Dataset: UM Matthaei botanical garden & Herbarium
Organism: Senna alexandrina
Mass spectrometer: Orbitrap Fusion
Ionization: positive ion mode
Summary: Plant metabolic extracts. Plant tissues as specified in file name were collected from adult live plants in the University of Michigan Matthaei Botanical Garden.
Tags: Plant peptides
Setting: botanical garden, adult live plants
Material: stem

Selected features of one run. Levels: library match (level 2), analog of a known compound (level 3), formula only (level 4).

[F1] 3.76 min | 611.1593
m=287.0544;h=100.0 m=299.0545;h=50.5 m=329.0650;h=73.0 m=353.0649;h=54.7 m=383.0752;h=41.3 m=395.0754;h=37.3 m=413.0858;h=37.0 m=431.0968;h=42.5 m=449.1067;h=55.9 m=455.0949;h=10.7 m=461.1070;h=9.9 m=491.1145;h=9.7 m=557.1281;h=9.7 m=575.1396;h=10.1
The ion is C27H31O16+.
Peak formulas, by exact mass: 287.0544 C15H11O6+ | 299.0545 C16H11O6+ | 329.0650 C17H13O7+ | 353.0649 C19H13O7+ | 431.0968 C21H19O10+ | 461.1070 C22H21O11+ | 557.1281 C27H25O13+ (loss of 3 H2O) | 575.1396 C27H27O14+ (loss of 2 H2O)

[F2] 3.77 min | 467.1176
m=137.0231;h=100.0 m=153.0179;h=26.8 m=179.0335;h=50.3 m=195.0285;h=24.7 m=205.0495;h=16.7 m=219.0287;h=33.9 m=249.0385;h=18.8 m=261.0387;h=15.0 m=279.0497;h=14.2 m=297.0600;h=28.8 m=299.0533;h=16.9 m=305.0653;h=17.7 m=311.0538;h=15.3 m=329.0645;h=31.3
Likely formula C21H22O12 ([M+H]+, ion C21H23O12+).
Peak formulas, by exact mass: 137.0231 C7H5O3+ | 153.0179 C7H5O4+ | 179.0335 C9H7O4+ | 195.0285 C9H7O5+ | 205.0495 C11H9O4+ | 219.0287 C11H7O5+ | 261.0387 C13H9O6+ | 279.0497 C13H11O7+ | 297.0600 C13H13O8+ | 305.0653 C15H13O7+

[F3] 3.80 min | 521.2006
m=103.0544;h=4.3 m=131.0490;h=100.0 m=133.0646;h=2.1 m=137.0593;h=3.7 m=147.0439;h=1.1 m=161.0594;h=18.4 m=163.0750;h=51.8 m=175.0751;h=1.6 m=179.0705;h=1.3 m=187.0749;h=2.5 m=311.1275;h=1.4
The ion is C26H33O11+.
Peak formulas, by exact mass: 103.0544 C8H7+ | 131.0490 C9H7O+ | 161.0594 C10H9O2+ | 163.0750 C10H11O2+

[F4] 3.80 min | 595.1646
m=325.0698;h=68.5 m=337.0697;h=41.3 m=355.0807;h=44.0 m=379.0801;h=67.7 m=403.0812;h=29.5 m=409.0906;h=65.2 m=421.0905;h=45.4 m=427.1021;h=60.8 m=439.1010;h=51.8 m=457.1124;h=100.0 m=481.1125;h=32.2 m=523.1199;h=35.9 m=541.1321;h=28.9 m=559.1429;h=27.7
C27H30O15, seen as [M+H]+. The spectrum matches Vicenin 2, O=c1cc(-c2ccc(O)cc2)oc2c(C3OC(CO)C(O)C(O)C3O)c(O)c(C3OC(CO)C(O)C(O)C3O)c(O)c12 (MSI level 2). Belongs to Flavonoids.
Peak formulas, by exact mass: 355.0807 C19H15O7+ | 427.1021 C22H19O9+ | 457.1124 C23H21O10+ | 481.1125 C25H21O10+

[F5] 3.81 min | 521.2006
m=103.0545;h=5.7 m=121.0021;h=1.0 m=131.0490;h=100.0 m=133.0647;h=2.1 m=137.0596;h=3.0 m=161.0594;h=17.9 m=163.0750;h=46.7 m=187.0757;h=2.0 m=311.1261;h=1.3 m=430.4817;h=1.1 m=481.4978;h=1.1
The ion is C26H33O11+.
Peak formulas, by exact mass: 103.0545 C8H7+ | 131.0490 C9H7O+ | 161.0594 C10H9O2+ | 163.0750 C10H11O2+

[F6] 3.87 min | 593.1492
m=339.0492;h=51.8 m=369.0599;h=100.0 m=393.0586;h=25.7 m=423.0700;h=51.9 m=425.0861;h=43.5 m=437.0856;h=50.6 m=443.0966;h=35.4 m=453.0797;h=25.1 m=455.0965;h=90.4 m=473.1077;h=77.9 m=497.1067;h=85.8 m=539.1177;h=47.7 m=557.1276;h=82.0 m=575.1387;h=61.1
Likely formula C27H28O15 ([M+H]+, ion C27H29O15+).
Peak formulas, by exact mass: 369.0599 C19H13O8+ | 425.0861 C22H17O9+ | 443.0966 C22H19O10+ | 455.0965 C23H19O10+ | 473.1077 C23H21O11+ | 539.1177 C27H23O12+ (loss of 3 H2O) | 575.1387 C27H27O14+ (loss of H2O)

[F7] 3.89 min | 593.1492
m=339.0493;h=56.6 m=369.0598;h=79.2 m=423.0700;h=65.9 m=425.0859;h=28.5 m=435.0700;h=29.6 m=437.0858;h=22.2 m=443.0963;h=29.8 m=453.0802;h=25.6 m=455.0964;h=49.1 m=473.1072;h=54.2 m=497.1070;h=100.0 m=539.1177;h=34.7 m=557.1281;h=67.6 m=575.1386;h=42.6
Likely formula C27H28O15 ([M+H]+, ion C27H29O15+).
Peak formulas, by exact mass: 339.0493 C18H11O7+ | 369.0598 C19H13O8+ | 425.0859 C22H17O9+ | 455.0964 C23H19O10+ | 473.1072 C23H21O11+ | 497.1070 C25H21O11+ (loss of C2H8O4) | 539.1177 C27H23O12+ (loss of 3 H2O) | 557.1281 C27H25O13+ (loss of 2 H2O) | 575.1386 C27H27O14+ (loss of H2O)

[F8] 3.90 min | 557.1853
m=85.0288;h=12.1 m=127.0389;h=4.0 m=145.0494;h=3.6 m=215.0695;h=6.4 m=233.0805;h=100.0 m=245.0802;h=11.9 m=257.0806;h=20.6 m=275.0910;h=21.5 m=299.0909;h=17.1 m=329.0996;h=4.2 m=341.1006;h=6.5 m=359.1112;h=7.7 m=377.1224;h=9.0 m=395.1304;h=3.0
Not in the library, but it fragments like Torachrysone 8-O-|A-D-glucoside (COc1cc(OC2OC(COC3OC(CO)C(O)C(O)C3O)C(O)C(O)C2O)c2c(O)c(C(C)=O)c(C)cc2c1) offset by -14.0157 = -CH2. That gives C25H32O14 ([M+H]+). Reads as one CH2 fewer (demethylated form or lower homolog). Treat the relationship as a lead only.
Peak formulas, by exact mass: 85.0288 C4H5O2+ | 127.0389 C6H7O3+ | 145.0494 C6H9O4+ | 215.0695 C13H11O3+ | 233.0805 C13H13O4+ | 245.0802 C14H13O4+ | 257.0806 C15H13O4+ | 275.0910 C15H15O5+ | 299.0909 C17H15O5+ | 377.1224 C19H21O8+

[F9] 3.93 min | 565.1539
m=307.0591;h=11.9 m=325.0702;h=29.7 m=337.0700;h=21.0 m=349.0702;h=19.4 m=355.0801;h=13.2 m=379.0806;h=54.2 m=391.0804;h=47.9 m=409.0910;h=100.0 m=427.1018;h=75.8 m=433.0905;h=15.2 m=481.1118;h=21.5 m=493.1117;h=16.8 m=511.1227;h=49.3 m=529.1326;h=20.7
Level 2: Isoschaftoside | C26H28O14 | [M+H]+ | O=c1cc(-c2ccc(O)cc2)oc2c(C3OC(CO)C(O)C(O)C3O)c(O)c(C3OCC(O)C(O)C3O)c(O)c12 Could also be Schaftoside (O=c1cc(-c2ccc(O)cc2)oc2c(C3OCC(O)C(O)C3O)c(O)c(C3OC(CO)C(O)C(O)C3O)c(O)c12). Compound class: Flavonoids.
Peak formulas, by exact mass: 325.0702 C18H13O6+ | 337.0700 C19H13O6+ | 427.1018 C22H19O9+ | 511.1227 C26H23O11+ (loss of 3 H2O)

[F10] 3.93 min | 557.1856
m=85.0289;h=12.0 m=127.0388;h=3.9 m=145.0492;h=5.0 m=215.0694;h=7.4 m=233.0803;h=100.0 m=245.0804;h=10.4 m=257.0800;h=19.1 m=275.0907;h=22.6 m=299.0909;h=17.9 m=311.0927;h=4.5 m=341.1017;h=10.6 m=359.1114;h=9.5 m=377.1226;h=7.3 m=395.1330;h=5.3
Likely formula C25H32O14 ([M+H]+, ion C25H33O14+). Class: Organooxygen compounds.
Structure candidates for C25H32O14 [M+H]+, most likely first: 9% CC(=O)c1c(C)cc2cc(O)cc(OC3OC(COC4OC(CO)C(O)C(O)C4O)C(O)C(O)C3O)c2c1O (in silico) | 8% CC(=O)c1c(C)cc2cc(OC3OC(CO)C(O)C(O)C3O)cc(OC3OC(CO)C(O)C(O)C3O)c2c1O | 83% something else
Peak formulas, by exact mass: 85.0289 C4H5O2+ | 145.0492 C6H9O4+ | 233.0803 C13H13O4+ | 245.0804 C14H13O4+ | 275.0907 C15H15O5+ | 299.0909 C17H15O5+ | 377.1226 C19H21O8+ | 395.1330 C19H23O9+

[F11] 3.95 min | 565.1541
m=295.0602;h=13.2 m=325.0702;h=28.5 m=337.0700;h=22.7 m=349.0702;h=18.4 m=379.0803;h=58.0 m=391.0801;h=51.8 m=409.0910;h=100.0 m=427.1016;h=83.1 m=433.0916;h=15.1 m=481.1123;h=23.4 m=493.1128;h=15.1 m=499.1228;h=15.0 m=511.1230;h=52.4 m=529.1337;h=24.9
[M+H]+ of Isoschaftoside (C26H28O14); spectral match. O=c1cc(-c2ccc(O)cc2)oc2c(C3OC(CO)C(O)C(O)C3O)c(O)c(C3OCC(O)C(O)C3O)c(O)c12 Ambiguous: Schaftoside (O=c1cc(-c2ccc(O)cc2)oc2c(C3OCC(O)C(O)C3O)c(O)c(C3OC(CO)C(O)C(O)C3O)c(O)c12) fits too. Class: Phenylpropanoids and polyketides / Flavonoids.
Peak formulas, by exact mass: 295.0602 C17H11O5+ | 325.0702 C18H13O6+ | 337.0700 C19H13O6+ | 427.1016 C22H19O9+ | 433.0916 C24H17O8+ | 481.1123 C25H21O10+ (loss of CH8O4) | 493.1128 C26H21O10+ (loss of H8O4) | 499.1228 C25H23O11+ (loss of CH6O3) | 511.1230 C26H23O11+ (loss of 3 H2O) | 529.1337 C26H25O12+ (loss of 2 H2O)

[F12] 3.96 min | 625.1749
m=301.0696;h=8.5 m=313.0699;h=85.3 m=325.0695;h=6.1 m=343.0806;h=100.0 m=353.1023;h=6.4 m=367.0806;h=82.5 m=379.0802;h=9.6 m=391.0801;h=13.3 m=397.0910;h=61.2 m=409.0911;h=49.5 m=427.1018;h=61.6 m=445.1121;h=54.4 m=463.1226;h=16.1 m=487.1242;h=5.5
The ion is C28H33O16+. Class: Flavonoids.
Peak formulas, by exact mass: 343.0806 C18H15O7+ | 353.1023 C20H17O6+ | 367.0806 C20H15O7+ | 397.0910 C21H17O8+ | 427.1018 C22H19O9+ | 445.1121 C22H21O10+ | 463.1226 C22H23O11+ | 487.1242 C24H23O11+

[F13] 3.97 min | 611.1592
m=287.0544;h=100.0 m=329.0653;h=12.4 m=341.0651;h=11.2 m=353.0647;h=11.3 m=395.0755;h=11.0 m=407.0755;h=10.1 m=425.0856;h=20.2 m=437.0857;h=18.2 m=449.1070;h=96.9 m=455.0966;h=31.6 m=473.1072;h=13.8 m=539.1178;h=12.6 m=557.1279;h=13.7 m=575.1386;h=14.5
The ion is C27H31O16+.
Peak formulas, by exact mass: 287.0544 C15H11O6+ | 329.0653 C17H13O7+ | 341.0651 C18H13O7+ | 449.1070 C21H21O11+ | 473.1072 C23H21O11+ | 539.1178 C27H23O12+ (loss of H8O4) | 557.1279 C27H25O13+ (loss of 3 H2O) | 575.1386 C27H27O14+ (loss of 2 H2O)

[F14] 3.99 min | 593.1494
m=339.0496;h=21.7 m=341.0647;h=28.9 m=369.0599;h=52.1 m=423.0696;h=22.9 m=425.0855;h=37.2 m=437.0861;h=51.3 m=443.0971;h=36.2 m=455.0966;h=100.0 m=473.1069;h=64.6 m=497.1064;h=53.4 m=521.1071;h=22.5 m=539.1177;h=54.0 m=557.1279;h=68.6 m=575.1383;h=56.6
Likely formula C27H28O15 ([M+H]+, ion C27H29O15+).
Peak formulas, by exact mass: 339.0496 C18H11O7+ | 369.0599 C19H13O8+ | 443.0971 C22H19O10+ | 455.0966 C23H19O10+ | 521.1071 C27H21O11+ (loss of H8O4) | 539.1177 C27H23O12+ (loss of 3 H2O) | 557.1279 C27H25O13+ (loss of 2 H2O)

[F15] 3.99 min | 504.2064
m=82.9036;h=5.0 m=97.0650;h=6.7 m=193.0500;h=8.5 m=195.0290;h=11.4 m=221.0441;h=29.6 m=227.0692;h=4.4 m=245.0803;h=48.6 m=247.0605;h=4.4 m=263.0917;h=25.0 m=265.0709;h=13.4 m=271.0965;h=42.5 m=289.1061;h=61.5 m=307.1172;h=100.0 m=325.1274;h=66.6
Likely formula C22H30O12 ([M+NH4]+, ion C22H34NO12+).
Peak formulas, by exact mass: 97.0650 C6H9O+ | 193.0500 C10H9O4+ | 195.0290 C9H7O5+ | 221.0441 C11H9O5+ | 245.0803 C14H13O4+ | 247.0605 C13H11O5+ | 263.0917 C14H15O5+ | 265.0709 C13H13O6+ | 271.0965 C16H15O4+ | 307.1172 C16H19O6+

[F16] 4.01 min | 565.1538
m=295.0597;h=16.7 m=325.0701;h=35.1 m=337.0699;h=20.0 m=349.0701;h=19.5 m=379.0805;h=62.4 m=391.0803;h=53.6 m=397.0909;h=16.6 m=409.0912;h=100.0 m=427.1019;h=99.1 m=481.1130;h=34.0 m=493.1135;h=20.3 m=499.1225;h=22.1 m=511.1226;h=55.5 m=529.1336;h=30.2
Putatively Isoschaftoside (C26H28O14, [M+H]+): O=c1cc(-c2ccc(O)cc2)oc2c(C3OC(CO)C(O)C(O)C3O)c(O)c(C3OCC(O)C(O)C3O)c(O)c12 Alternative with the same formula: Schaftoside (O=c1cc(-c2ccc(O)cc2)oc2c(C3OCC(O)C(O)C3O)c(O)c(C3OC(CO)C(O)C(O)C3O)c(O)c12). Class: Phenylpropanoids and polyketides > Flavonoids.
Peak formulas, by exact mass: 295.0597 C17H11O5+ | 325.0701 C18H13O6+ | 427.1019 C22H19O9+ | 481.1130 C25H21O10+ (loss of CH8O4) | 493.1135 C26H21O10+ (loss of H8O4) | 499.1225 C25H23O11+ (loss of CH6O3) | 511.1226 C26H23O11+ (loss of 3 H2O) | 529.1336 C26H25O12+ (loss of 2 H2O)

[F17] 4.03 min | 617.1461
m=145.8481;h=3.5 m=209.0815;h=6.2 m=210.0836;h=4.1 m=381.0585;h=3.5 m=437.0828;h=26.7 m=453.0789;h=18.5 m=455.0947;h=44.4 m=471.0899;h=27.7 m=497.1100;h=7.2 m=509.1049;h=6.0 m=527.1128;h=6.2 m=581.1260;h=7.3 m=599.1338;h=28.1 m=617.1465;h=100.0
[M+Na]+ of C27H30O15: Saponarin, O=c1cc(-c2ccc(O)cc2)oc2cc(OC3OC(CO)C(O)C(O)C3O)c(C3OC(CO)C(O)C(O)C3O)c(O)c12, or an isomer much like it. Class: Flavonoids.
Structure candidates for C27H30O15 [M+Na]+, most likely first: 37% Saponarin, O=c1cc(-c2ccc(O)cc2)oc2cc(OC3OC(CO)C(O)C(O)C3O)c(C3OC(CO)C(O)C(O)C3O)c(O)c12 | 63% something else
Peak formulas, by exact mass: 209.0815 C11H13O4+ | 381.0585 C18H14NaO8+ | 453.0789 C21H18NaO10+ | 455.0947 C21H20NaO10+ | 471.0899 C21H20NaO11+ | 509.1049 C24H22NaO11+ | 617.1465 C27H30NaO15+ precursor

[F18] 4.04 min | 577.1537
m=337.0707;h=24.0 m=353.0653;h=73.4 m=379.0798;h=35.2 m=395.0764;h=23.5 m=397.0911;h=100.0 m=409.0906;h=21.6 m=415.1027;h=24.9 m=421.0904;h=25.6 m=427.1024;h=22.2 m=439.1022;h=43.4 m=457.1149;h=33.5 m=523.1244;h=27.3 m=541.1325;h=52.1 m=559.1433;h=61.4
The ion is C27H29O14+. Class: Flavonoids.
Peak formulas, by exact mass: 337.0707 C19H13O6+ | 353.0653 C19H13O7+ | 395.0764 C21H15O8+ | 397.0911 C21H17O8+ | 415.1027 C21H19O9+ | 427.1024 C22H19O9+ | 439.1022 C23H19O9+ | 523.1244 C27H23O11+ (loss of 3 H2O)

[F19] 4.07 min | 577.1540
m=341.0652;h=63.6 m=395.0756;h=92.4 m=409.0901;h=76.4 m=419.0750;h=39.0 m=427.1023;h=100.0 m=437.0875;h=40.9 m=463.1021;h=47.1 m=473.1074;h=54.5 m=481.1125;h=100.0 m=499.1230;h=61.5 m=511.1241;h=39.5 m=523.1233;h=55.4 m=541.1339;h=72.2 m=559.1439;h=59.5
The ion is C27H29O14+.
Peak formulas, by exact mass: 341.0652 C18H13O7+ | 395.0756 C21H15O8+ | 427.1023 C22H19O9+ | 463.1021 C25H19O9+ | 473.1074 C23H21O11+ | 481.1125 C25H21O10+ (loss of C2H8O4) | 499.1230 C25H23O11+ (loss of C2H6O3) | 511.1241 C26H23O11+ (loss of CH6O3) | 523.1233 C27H23O11+ (loss of 3 H2O) | 541.1339 C27H25O12+ (loss of 2 H2O) | 559.1439 C27H27O13+ (loss of H2O)

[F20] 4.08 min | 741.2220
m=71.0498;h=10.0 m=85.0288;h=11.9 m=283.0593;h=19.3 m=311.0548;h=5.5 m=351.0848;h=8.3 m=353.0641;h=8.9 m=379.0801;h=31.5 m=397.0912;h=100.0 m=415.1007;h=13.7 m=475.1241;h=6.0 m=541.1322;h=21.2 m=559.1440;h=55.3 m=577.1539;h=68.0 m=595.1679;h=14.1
Likely formula C33H40O19 ([M+H]+, ion C33H41O19+). Class: Flavonoids.
Peak formulas, by exact mass: 71.0498 C4H7O+ | 85.0288 C4H5O2+ | 311.0548 C17H11O6+ | 397.0912 C21H17O8+ | 475.1241 C23H23O11+ | 559.1440 C27H27O13+ | 595.1679 C27H31O15+

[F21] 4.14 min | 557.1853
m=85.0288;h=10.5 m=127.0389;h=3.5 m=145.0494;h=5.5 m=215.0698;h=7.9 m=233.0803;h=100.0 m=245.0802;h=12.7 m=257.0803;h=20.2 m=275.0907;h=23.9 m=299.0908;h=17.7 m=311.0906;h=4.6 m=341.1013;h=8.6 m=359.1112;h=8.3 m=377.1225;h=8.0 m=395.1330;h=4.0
Likely formula C25H32O14 ([M+H]+, ion C25H33O14+). Class: Organooxygen compounds.
Structure candidates for C25H32O14 [M+H]+, most likely first: 9% CC(=O)c1c(C)cc2cc(O)cc(OC3OC(COC4OC(CO)C(O)C(O)C4O)C(O)C(O)C3O)c2c1O (in silico) | 8% CC(=O)c1c(C)cc2cc(OC3OC(CO)C(O)C(O)C3O)cc(OC3OC(CO)C(O)C(O)C3O)c2c1O | 83% something else
Peak formulas, by exact mass: 85.0288 C4H5O2+ | 145.0494 C6H9O4+ | 215.0698 C13H11O3+ | 233.0803 C13H13O4+ | 245.0802 C14H13O4+ | 257.0803 C15H13O4+ | 299.0908 C17H15O5+ | 377.1225 C19H21O8+ | 395.1330 C19H23O9+

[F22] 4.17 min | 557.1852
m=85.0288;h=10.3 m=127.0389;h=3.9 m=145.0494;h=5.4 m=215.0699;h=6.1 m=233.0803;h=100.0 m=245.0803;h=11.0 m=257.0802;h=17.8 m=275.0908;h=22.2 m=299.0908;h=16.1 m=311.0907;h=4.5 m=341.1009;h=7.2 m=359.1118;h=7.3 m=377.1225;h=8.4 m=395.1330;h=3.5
Likely formula C25H32O14 ([M+H]+, ion C25H33O14+). Class: Organooxygen compounds.
Structure candidates for C25H32O14 [M+H]+, most likely first: 9% CC(=O)c1c(C)cc2cc(O)cc(OC3OC(COC4OC(CO)C(O)C(O)C4O)C(O)C(O)C3O)c2c1O (in silico) | 8% CC(=O)c1c(C)cc2cc(OC3OC(CO)C(O)C(O)C3O)cc(OC3OC(CO)C(O)C(O)C3O)c2c1O | 83% something else
Peak formulas, by exact mass: 85.0288 C4H5O2+ | 145.0494 C6H9O4+ | 215.0699 C13H11O3+ | 233.0803 C13H13O4+ | 245.0803 C14H13O4+ | 257.0802 C15H13O4+ | 275.0908 C15H15O5+ | 299.0908 C17H15O5+ | 377.1225 C19H21O8+

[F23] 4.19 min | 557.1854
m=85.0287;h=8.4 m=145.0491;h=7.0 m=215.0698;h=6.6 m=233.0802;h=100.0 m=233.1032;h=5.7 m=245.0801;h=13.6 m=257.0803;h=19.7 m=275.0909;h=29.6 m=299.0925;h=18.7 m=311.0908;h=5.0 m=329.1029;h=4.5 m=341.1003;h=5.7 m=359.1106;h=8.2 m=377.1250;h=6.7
Likely formula C25H32O14 ([M+H]+, ion C25H33O14+). Class: Organooxygen compounds.
Structure candidates for C25H32O14 [M+H]+, most likely first: 9% CC(=O)c1c(C)cc2cc(O)cc(OC3OC(COC4OC(CO)C(O)C(O)C4O)C(O)C(O)C3O)c2c1O (in silico) | 8% CC(=O)c1c(C)cc2cc(OC3OC(CO)C(O)C(O)C3O)cc(OC3OC(CO)C(O)C(O)C3O)c2c1O | 83% something else
Peak formulas, by exact mass: 85.0287 C4H5O2+ | 145.0491 C6H9O4+ | 215.0698 C13H11O3+ | 233.0802 C13H13O4+ | 245.0801 C14H13O4+ | 257.0803 C15H13O4+ | 275.0909 C15H15O5+ | 299.0925 C17H15O5+ | 329.1029 C18H17O6+

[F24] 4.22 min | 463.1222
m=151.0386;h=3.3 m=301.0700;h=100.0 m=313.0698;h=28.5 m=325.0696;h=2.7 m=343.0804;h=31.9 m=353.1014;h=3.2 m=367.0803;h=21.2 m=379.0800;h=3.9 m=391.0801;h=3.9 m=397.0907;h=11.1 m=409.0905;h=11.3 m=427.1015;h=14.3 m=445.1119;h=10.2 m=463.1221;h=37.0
The ion is C22H23O11+.
Peak formulas, by exact mass: 301.0700 C16H13O6+ | 427.1015 C22H19O9+ (loss of 2 H2O) | 463.1221 C22H23O11+ precursor

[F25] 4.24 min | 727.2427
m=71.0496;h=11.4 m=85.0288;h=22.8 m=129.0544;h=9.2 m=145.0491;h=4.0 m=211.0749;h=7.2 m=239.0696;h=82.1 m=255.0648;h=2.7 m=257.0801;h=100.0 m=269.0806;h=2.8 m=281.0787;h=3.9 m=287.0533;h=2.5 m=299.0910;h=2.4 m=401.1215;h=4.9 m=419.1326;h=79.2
Likely formula C33H42O18 ([M+H]+, ion C33H43O18+).
Peak formulas, by exact mass: 71.0496 C4H7O+ | 85.0288 C4H5O2+ | 129.0544 C6H9O3+ | 211.0749 C14H11O2+ | 239.0696 C15H11O3+ | 257.0801 C15H13O4+

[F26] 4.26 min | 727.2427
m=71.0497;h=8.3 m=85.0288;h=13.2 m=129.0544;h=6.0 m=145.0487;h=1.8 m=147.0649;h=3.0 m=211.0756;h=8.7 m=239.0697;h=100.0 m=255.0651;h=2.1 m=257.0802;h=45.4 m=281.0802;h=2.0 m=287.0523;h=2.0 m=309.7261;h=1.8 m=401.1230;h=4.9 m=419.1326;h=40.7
Likely formula C33H42O18 ([M+H]+, ion C33H43O18+).
Peak formulas, by exact mass: 71.0497 C4H7O+ | 85.0288 C4H5O2+ | 129.0544 C6H9O3+ | 211.0756 C14H11O2+ | 239.0697 C15H11O3+ | 257.0802 C15H13O4+ | 401.1230 C21H21O8+

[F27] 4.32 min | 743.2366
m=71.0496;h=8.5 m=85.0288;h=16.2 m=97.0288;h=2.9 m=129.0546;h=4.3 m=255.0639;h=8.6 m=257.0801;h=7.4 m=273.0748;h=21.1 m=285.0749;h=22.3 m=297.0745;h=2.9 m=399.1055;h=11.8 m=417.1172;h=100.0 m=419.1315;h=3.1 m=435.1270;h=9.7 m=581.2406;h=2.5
Likely formula C33H42O19 ([M+H]+, ion C33H43O19+).
Peak formulas, by exact mass: 71.0496 C4H7O+ | 85.0288 C4H5O2+ | 129.0546 C6H9O3+ | 257.0801 C15H13O4+ | 417.1172 C21H21O9+

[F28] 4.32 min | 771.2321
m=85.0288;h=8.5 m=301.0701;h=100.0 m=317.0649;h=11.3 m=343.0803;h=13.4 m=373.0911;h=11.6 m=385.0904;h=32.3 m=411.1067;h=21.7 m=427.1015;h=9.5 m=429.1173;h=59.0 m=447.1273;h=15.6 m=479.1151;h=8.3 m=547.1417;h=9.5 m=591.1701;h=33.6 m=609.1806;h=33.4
Likely formula C34H42O20 ([M+H]+, ion C34H43O20+).
Peak formulas, by exact mass: 85.0288 C4H5O2+ | 301.0701 C16H13O6+ | 373.0911 C19H17O8+ | 411.1067 C22H19O8+ | 429.1173 C22H21O9+ | 591.1701 C28H31O14+ | 609.1806 C28H33O15+

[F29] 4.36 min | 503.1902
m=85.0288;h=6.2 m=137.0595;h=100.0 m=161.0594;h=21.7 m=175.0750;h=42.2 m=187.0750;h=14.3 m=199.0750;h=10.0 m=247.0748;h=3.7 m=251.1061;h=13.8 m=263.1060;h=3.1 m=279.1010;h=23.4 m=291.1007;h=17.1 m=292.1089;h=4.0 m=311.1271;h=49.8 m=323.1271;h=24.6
The ion is C26H31O10+.
Peak formulas, by exact mass: 85.0288 C4H5O2+ | 137.0595 C8H9O2+ | 161.0594 C10H9O2+ | 175.0750 C11H11O2+ | 187.0750 C12H11O2+ | 199.0750 C13H11O2+ | 251.1061 C17H15O2+ | 279.1010 C18H15O3+

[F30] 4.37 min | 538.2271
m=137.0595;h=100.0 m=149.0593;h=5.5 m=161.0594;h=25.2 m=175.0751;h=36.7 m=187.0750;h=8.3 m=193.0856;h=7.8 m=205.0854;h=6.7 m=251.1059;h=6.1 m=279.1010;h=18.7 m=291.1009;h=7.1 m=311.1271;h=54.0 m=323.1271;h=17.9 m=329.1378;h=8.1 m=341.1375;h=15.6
Dehydrodiconiferyl alcohol 4-O-beta-D-glucopyranoside, C26H32O11, [M+NH4]+, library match (level 2). SMILES COc1cc(C2Oc3c(OC)cc(C=CCO)cc3C2CO)ccc1OC1OC(CO)C(O)C(O)C1O Stereochemistry is not determined. (2-arylbenzofuran flavonoids).
Peak formulas, by exact mass: 137.0595 C8H9O2+ | 149.0593 C9H9O2+ | 161.0594 C10H9O2+ | 175.0751 C11H11O2+ | 187.0750 C12H11O2+ | 193.0856 C11H13O3+ | 205.0854 C12H13O3+ | 279.1010 C18H15O3+ | 311.1271 C19H19O4+ | 329.1378 C19H21O5+

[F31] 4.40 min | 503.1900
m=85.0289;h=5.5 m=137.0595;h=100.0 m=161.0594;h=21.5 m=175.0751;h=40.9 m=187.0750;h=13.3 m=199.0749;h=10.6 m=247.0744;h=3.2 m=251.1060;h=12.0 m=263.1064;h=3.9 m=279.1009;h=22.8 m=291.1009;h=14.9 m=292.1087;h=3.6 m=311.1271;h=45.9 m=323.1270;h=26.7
The ion is C26H31O10+.
Peak formulas, by exact mass: 85.0289 C4H5O2+ | 137.0595 C8H9O2+ | 161.0594 C10H9O2+ | 175.0751 C11H11O2+ | 187.0750 C12H11O2+ | 199.0749 C13H11O2+ | 251.1060 C17H15O2+ | 279.1009 C18H15O3+ | 291.1009 C19H15O3+

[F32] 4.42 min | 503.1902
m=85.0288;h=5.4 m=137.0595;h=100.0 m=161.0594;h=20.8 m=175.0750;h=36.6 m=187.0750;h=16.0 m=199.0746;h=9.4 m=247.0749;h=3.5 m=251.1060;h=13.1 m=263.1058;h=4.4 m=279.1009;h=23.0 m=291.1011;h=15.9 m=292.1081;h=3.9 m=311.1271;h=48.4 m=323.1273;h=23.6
The ion is C26H31O10+.
Peak formulas, by exact mass: 85.0288 C4H5O2+ | 137.0595 C8H9O2+ | 161.0594 C10H9O2+ | 175.0750 C11H11O2+ | 187.0750 C12H11O2+ | 199.0746 C13H11O2+ | 251.1060 C17H15O2+ | 279.1009 C18H15O3+ | 291.1011 C19H15O3+ | 311.1271 C19H19O4+ | 323.1273 C20H19O4+

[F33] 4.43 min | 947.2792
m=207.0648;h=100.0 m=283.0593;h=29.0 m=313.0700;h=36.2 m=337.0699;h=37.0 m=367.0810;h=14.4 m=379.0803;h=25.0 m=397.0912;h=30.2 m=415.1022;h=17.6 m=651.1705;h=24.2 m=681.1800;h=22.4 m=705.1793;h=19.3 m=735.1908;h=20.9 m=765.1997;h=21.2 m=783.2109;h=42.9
Likely formula C44H50O23 ([M+H]+, ion C44H51O23+). Class: Flavonoids.
Peak formulas, by exact mass: 207.0648 C11H11O4+ | 313.0700 C17H13O6+ | 367.0810 C20H15O7+ | 397.0912 C21H17O8+ | 415.1022 C21H19O9+ | 651.1705 C33H31O14+ | 735.1908 C37H35O16+
